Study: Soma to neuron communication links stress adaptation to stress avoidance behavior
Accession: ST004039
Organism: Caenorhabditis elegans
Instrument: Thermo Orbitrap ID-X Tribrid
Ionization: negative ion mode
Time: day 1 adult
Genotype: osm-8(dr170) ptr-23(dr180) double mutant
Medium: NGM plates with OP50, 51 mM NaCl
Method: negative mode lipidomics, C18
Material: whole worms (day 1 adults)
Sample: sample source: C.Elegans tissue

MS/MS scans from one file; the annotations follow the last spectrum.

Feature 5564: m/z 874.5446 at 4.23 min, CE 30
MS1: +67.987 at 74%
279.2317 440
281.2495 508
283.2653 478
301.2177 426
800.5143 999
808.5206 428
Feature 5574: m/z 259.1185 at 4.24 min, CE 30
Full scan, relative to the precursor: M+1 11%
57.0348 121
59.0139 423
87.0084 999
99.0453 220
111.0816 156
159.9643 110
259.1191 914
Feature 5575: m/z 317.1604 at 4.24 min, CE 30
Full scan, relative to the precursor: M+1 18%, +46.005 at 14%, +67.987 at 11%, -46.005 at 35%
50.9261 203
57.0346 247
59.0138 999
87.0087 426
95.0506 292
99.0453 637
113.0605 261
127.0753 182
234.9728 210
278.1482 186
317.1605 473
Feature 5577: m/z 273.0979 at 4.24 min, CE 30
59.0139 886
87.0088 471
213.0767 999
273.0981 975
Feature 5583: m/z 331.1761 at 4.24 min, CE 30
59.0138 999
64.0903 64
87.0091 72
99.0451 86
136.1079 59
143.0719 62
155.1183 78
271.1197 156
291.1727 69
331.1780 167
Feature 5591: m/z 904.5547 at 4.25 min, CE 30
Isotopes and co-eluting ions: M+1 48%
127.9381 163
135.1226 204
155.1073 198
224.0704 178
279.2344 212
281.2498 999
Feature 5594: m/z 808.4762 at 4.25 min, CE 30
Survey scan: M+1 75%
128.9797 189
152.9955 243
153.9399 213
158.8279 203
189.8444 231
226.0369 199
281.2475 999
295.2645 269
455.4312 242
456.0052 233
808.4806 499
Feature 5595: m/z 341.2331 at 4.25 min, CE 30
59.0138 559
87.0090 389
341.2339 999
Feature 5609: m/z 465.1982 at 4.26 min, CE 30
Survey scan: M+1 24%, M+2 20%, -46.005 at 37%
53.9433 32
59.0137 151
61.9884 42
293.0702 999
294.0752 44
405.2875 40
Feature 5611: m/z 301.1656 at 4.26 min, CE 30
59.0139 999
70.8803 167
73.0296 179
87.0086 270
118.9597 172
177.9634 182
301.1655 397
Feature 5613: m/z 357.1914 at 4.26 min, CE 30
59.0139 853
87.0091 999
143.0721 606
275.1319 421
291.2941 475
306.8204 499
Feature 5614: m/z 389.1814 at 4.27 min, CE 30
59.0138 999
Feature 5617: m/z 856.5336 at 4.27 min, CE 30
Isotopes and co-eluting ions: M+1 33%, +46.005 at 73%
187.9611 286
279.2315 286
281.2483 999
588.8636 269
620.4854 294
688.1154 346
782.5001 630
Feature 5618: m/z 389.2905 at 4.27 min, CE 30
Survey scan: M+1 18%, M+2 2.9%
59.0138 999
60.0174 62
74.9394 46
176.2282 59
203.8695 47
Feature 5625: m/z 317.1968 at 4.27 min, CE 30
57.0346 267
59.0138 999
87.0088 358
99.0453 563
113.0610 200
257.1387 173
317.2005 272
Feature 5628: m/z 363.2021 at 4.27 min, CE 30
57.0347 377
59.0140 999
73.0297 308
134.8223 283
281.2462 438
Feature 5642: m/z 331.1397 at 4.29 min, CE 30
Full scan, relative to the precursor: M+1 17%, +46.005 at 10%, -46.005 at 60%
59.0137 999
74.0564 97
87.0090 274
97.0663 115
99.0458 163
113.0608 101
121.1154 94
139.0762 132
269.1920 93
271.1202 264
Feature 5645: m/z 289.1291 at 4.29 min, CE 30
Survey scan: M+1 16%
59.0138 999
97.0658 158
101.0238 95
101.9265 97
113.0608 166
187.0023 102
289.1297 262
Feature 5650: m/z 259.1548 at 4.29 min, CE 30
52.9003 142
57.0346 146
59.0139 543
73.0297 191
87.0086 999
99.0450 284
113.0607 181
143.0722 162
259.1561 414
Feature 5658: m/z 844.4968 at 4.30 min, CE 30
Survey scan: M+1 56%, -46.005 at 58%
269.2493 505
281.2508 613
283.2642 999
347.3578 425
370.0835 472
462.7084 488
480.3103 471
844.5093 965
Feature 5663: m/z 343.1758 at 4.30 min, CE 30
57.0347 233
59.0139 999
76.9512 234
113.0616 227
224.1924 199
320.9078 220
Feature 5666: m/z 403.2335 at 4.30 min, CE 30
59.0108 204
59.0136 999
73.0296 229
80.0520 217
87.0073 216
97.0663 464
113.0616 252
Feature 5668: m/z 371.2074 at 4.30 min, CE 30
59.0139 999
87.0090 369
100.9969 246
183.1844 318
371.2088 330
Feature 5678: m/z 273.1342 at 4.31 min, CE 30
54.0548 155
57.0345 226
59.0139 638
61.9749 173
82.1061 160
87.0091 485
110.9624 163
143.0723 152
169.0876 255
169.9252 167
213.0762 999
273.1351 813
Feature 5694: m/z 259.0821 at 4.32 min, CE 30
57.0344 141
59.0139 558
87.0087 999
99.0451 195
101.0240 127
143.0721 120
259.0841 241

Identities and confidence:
5564 (874.5446): Unassigned.
5574 (259.1185): Composition C12H19O6-; not identified further.
Peak assignments: 259.1191: precursor; 111.0816: C7H11O- loss of C5H8O5; 99.0453: C5H7O2- loss of C7H12O4; 87.0084: C3H3O3- loss of C9H16O3; 59.0139: C2H3O2-; 57.0348: C3H5O-
5575 (317.1604): Composition C15H25O7-; not identified further.
Peak assignments: 317.1605: precursor; 113.0605: C6H9O2-; 99.0453: C5H7O2-; 95.0506: C6H7O-; 87.0087: C3H3O3-; 59.0138: C2H3O2-; 57.0346: C3H5O-
5577 (273.0979): Composition C12H17O7-; not identified further.
Peak assignments: 273.0981: precursor; 213.0767: C10H13O5- loss of C2H4O2; 87.0088: C3H3O3- loss of C9H14O4; 59.0139: C2H3O2-
5583 (331.1761): Composition C16H27O7-; not identified further.
Peak assignments: 331.1780: precursor; 271.1197: C13H19O6- loss of C3H8O; 143.0719: C7H11O3- loss of C9H16O4; 99.0451: C5H7O2-; 87.0091: C3H3O3-; 59.0138: C2H3O2-
5591 (904.5547): No annotation.
5594 (808.4762): Unassigned.
5595 (341.2331): Composition C19H33O5-; not identified further. (p = 0.99).
Peak assignments: 341.2339: precursor; 87.0090: C3H3O3-; 59.0138: C2H3O2-
5609 (465.1982): Unassigned.
5611 (301.1656): Composition C15H25O6-; not identified further. (p = 1.00).
Peak assignments: 301.1655: precursor; 87.0086: C3H3O3-; 73.0296: C3H5O2-; 59.0139: C2H3O2-
5613 (357.1914): Composition C18H29O7-; not identified further. (p = 0.99).
Peak assignments: 143.0721: C7H11O3-; 87.0091: C3H3O3-; 59.0139: C2H3O2-
5614 (389.1814): Composition C18H29O9-; not identified further.
Peak assignments: 59.0138: C2H3O2-
5617 (856.5336): Unassigned.
5618 (389.2905): Composition C21H41O6-; not identified further. (p = 0.97).
Peak assignments: 59.0138: C2H3O2-
5625 (317.1968): Composition C16H29O6-; not identified further. (p = 0.98).
Peak assignments: 317.2005: precursor; 257.1387: C13H21O5- loss of C3H8O; 113.0610: C6H9O2-; 99.0453: C5H7O2-; 87.0088: C3H3O3-; 59.0138: C2H3O2-; 57.0346: C3H5O-
5628 (363.2021): Composition C17H31O8-; not identified further.
Peak assignments: 73.0297: C3H5O2-; 59.0140: C2H3O2-; 57.0347: C3H5O-
5642 (331.1397): Composition C15H23O8-; not identified further.
Peak assignments: 139.0762: C8H11O2- loss of C7H12O6; 113.0608: C6H9O2-; 99.0458: C5H7O2-; 97.0663: C6H9O-; 87.0090: C3H3O3-; 59.0137: C2H3O2-
5645 (289.1291): Composition C13H21O7-; not identified further. (p = 0.99).
Peak assignments: 289.1297: precursor; 113.0608: C6H9O2- loss of C7H12O5; 101.0238: C4H5O3- loss of C9H16O4; 97.0658: C6H9O- loss of C7H12O6; 59.0138: C2H3O2-
5650 (259.1548): Composition C13H23O5-; not identified further. (p = 1.00).
Peak assignments: 259.1561: precursor; 143.0722: C7H11O3- loss of C6H12O2; 113.0607: C6H9O2- loss of C7H14O3; 99.0450: C5H7O2- loss of C8H16O3; 87.0086: C3H3O3- loss of C10H20O2; 73.0297: C3H5O2- loss of C10H18O3; 59.0139: C2H3O2-; 57.0346: C3H5O-
5658 (844.4968): Unassigned.
5663 (343.1758): Composition C17H27O7-; not identified further.
Peak assignments: 113.0616: C6H9O2-; 59.0139: C2H3O2-; 57.0347: C3H5O-
5666 (403.2335): Composition C20H35O8-; not identified further.
Peak assignments: 113.0616: C6H9O2-; 97.0663: C6H9O-; 73.0296: C3H5O2-; 59.0136: C2H3O2-
5668 (371.2074): Composition C19H31O7-; not identified further. (p = 0.91).
Peak assignments: 371.2088: precursor; 87.0090: C3H3O3-; 59.0139: C2H3O2-
5678 (273.1342): Composition C13H21O6-; not identified further.
Peak assignments: 273.1351: precursor; 213.0762: C10H13O5- loss of C3H8O; 169.0876: C9H13O3- loss of C4H8O3; 143.0723: C7H11O3- loss of C6H10O3; 87.0091: C3H3O3- loss of C10H18O3; 59.0139: C2H3O2-; 57.0345: C3H5O-
5694 (259.0821): Composition C11H15O7-; not identified further.
Peak assignments: 259.0841: precursor; 143.0721: C7H11O3- loss of C4H4O4; 101.0240: C4H5O3- loss of C7H10O4; 99.0451: C5H7O2- loss of C6H8O5; 87.0087: C3H3O3- loss of C8H12O4; 59.0139: C2H3O2-; 57.0344: C3H5O-
